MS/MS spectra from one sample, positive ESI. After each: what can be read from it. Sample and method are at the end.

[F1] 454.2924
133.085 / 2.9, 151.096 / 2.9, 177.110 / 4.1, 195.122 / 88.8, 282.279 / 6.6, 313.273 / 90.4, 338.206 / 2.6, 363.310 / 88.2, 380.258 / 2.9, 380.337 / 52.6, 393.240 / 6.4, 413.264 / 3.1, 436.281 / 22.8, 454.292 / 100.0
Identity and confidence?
Fragments are those of a lysophosphatidylethanolamine. Mass fits LPE 16:0, C21H44NO7P, as [M+H]+. The spectrum gives chain length, not branching or attachment site. Retention time: 1.8 min.
Peaks: m/z 454.292 C21H45NO7P+ (precursor) | m/z 436.281 C21H43NO6P+ (H2O lost) | m/z 393.240 C19H38O6P+ (C2H7NO lost) | m/z 313.273 C19H37O3+ (C2H8NO4P lost) | m/z 282.279 C18H36NO+ (C3H9O6P lost)

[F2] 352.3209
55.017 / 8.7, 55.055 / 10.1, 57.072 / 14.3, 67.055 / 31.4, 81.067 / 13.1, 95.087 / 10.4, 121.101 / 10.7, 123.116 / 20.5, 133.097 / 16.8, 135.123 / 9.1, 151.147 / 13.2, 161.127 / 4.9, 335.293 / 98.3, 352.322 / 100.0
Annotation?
Composition C22H42NO2+; not identified further. Estimated probability 1.00. Retention time: 2.1 min.
Peaks: m/z 352.322 C22H42NO2+ (precursor) | m/z 335.293 C22H39O2+ (NH3 lost) | m/z 151.147 C11H19+ | m/z 123.116 C9H15+ | m/z 121.101 C9H13+ | m/z 67.055 C5H7+ | m/z 55.055 C4H7+ | m/z 55.017 C3H3O+

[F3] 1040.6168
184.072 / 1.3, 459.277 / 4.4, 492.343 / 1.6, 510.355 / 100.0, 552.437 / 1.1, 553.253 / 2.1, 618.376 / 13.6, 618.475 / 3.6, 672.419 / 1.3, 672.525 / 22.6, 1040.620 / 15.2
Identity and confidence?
Not annotated. Retention time: 2.2 min.

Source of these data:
Organism or sample type: Homo sapiens
Sample: material: plasma
Study: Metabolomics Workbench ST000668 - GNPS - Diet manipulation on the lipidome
